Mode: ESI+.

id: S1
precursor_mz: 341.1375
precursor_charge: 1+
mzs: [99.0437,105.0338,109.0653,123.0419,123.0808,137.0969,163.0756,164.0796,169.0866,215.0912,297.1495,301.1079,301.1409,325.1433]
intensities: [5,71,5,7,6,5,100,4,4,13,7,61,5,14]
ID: The ion is C20H21O5+. Class: Benzene and substituted derivatives. Elutes at 307 s.
Peaks:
  301.1079 = C17H17O5+ loss of C3H4
  297.1495 = C19H21O3+ loss of CO2
  215.0912 = C10H15O5+
  163.0756 = C10H11O2+
  137.0969 = C9H13O+
  109.0653 = C7H9O+
  105.0338 = C7H5O+
  99.0437 = C5H7O2+

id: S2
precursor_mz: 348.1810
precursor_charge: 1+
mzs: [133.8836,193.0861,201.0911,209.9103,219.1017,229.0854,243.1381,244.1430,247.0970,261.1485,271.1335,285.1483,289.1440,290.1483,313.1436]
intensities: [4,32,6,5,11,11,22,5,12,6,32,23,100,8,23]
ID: The ion is C19H26NO5+. Elutes at 308 s.
Peaks:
  313.1436 = C19H21O4+ loss of H2O + NH3
  289.1440 = C17H21O4+ loss of C2H5NO
  285.1483 = C18H21O3+ loss of CH5NO2
  271.1335 = C17H19O3+ loss of C2H7NO2
  261.1485 = C16H21O3+ loss of C3H5NO2
  247.0970 = C14H15O4+
  243.1381 = C16H19O2+
  229.0854 = C14H13O3+
  219.1017 = C13H15O3+
  201.0911 = C13H13O2+
  193.0861 = C11H13O3+

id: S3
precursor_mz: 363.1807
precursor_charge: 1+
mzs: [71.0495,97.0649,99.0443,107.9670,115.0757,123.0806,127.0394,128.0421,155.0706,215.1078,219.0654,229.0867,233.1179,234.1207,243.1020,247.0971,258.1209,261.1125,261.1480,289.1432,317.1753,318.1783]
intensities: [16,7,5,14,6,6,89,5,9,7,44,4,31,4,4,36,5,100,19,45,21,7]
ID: C20H27O6+; most likely C20H26O6 as [M+H]+. No structure assigned. Elutes at 309 s.
Peaks:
  317.1753 = C19H25O4+ loss of CH2O2
  289.1432 = C17H21O4+ loss of C3H6O2
  261.1480 = C16H21O3+
  261.1125 = C15H17O4+
  247.0971 = C14H15O4+
  243.1020 = C15H15O3+
  233.1179 = C14H17O3+
  229.0867 = C14H13O3+
  219.0654 = C12H11O4+
  215.1078 = C14H15O2+
  155.0706 = C8H11O3+
  127.0394 = C6H7O3+
  115.0757 = C6H11O2+
  99.0443 = C5H7O2+
  97.0649 = C6H9O+
  71.0495 = C4H7O+

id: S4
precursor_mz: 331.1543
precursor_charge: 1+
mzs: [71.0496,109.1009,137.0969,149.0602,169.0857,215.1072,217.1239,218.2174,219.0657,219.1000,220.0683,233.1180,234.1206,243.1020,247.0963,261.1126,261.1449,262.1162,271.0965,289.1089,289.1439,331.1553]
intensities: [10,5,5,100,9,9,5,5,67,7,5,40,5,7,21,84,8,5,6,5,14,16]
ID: The ion is C19H23O5+. Elutes at 310 s.
Peaks:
  331.1553 = C19H23O5+ precursor
  289.1439 = C17H21O4+ loss of C2H2O
  289.1089 = C16H17O5+ loss of C3H6
  271.0965 = C16H15O4+ loss of C3H8O
  261.1126 = C15H17O4+ loss of C4H6O
  247.0963 = C14H15O4+ loss of C5H8O
  243.1020 = C15H15O3+ loss of C4H8O2
  233.1180 = C14H17O3+ loss of C5H6O2
  219.0657 = C12H11O4+
  217.1239 = C14H17O2+
  215.1072 = C14H15O2+
  169.0857 = C9H13O3+
  149.0602 = C9H9O2+
  137.0969 = C9H13O+
  109.1009 = C8H13+
  71.0496 = C4H7O+

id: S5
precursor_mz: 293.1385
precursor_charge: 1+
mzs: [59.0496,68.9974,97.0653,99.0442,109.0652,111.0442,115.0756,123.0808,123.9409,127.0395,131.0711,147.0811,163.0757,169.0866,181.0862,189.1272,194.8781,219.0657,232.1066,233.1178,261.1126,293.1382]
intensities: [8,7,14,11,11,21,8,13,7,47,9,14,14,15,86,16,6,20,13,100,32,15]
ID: The ion is C16H21O5+. Elutes at 310 s.
Peaks:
  293.1382 = C16H21O5+ precursor
  261.1126 = C15H17O4+ loss of CH4O
  233.1178 = C14H17O3+ loss of C2H4O2
  219.0657 = C12H11O4+ loss of C4H10O
  189.1272 = C13H17O+
  181.0862 = C10H13O3+
  169.0866 = C9H13O3+
  163.0757 = C10H11O2+
  147.0811 = C10H11O+
  131.0711 = C6H11O3+
  127.0395 = C6H7O3+
  115.0756 = C6H11O2+
  111.0442 = C6H7O2+
  109.0652 = C7H9O+
  99.0442 = C5H7O2+
  97.0653 = C6H9O+
  68.9974 = C3HO2+
  59.0496 = C3H7O+

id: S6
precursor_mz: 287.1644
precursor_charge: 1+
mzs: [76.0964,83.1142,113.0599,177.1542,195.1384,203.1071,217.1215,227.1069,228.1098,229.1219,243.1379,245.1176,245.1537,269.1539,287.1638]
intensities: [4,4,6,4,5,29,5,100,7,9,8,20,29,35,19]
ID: The ion is C18H23O3+. Elutes at 311 s.
Peaks:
  287.1638 = C18H23O3+ precursor
  269.1539 = C18H21O2+ loss of H2O
  245.1537 = C16H21O2+ loss of C2H2O
  245.1176 = C15H17O3+ loss of C3H6
  243.1379 = C16H19O2+ loss of C2H4O
  229.1219 = C15H17O2+ loss of C3H6O
  227.1069 = C15H15O2+ loss of C3H8O
  203.1071 = C13H15O2+ loss of C5H8O
  195.1384 = C12H19O2+ loss of C6H4O
  113.0599 = C6H9O2+

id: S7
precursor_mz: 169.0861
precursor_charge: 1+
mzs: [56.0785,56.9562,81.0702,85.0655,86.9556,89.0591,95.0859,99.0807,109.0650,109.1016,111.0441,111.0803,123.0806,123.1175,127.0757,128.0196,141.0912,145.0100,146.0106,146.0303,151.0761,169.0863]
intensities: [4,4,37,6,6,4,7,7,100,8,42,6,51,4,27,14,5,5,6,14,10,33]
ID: The ion is C9H13O3+. Elutes at 312 s.
Peaks:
  169.0863 = C9H13O3+ precursor
  151.0761 = C9H11O2+ loss of H2O
  141.0912 = C8H13O2+ loss of CO
  127.0757 = C7H11O2+ loss of C2H2O
  111.0803 = C7H11O+ loss of C2H2O2
  111.0441 = C6H7O2+ loss of C3H6O
  109.0650 = C7H9O+ loss of C2H4O2
  99.0807 = C6H11O+ loss of C3H2O2
  95.0859 = C7H11+ loss of C2H2O3
  89.0591 = C4H9O2+ loss of C5H4O
  85.0655 = C5H9O+ loss of C4H4O2
  81.0702 = C6H9+ loss of C3H4O3

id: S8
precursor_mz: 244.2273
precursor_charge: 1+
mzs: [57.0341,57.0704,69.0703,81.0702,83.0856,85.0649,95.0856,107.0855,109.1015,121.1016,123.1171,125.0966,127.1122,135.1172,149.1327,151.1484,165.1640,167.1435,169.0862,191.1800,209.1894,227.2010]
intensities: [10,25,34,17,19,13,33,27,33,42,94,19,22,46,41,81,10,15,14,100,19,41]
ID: The ion is C14H30NO2+. Elutes at 312 s.
Peaks:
  227.2010 = C14H27O2+ loss of NH3
  191.1800 = C14H23+ loss of 2 H2O + NH3
  167.1435 = C11H19O+ loss of C3H11NO
  165.1640 = C12H21+ loss of C2H9NO2
  151.1484 = C11H19+ loss of C3H11NO2
  149.1327 = C11H17+ loss of C3H13NO2
  127.1122 = C8H15O+
  125.0966 = C8H13O+
  123.1171 = C9H15+
  121.1016 = C9H13+
  109.1015 = C8H13+
  107.0855 = C8H11+
  95.0856 = C7H11+
  85.0649 = C5H9O+
  83.0856 = C6H11+
  81.0702 = C6H9+
  69.0703 = C5H9+
  57.0704 = C4H9+
  57.0341 = C3H5O+

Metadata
Source: Homo sapiens
Mass spectrometer: Q Exactive
Study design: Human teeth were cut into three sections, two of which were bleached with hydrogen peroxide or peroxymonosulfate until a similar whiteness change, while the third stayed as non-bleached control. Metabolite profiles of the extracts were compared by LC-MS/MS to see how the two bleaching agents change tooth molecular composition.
Material: tooth crown (enamel and dentin)
Method: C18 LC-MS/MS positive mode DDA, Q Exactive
Treatment: peroxymonosulfate bleaching
Title: phase 3 300 human teeth samples
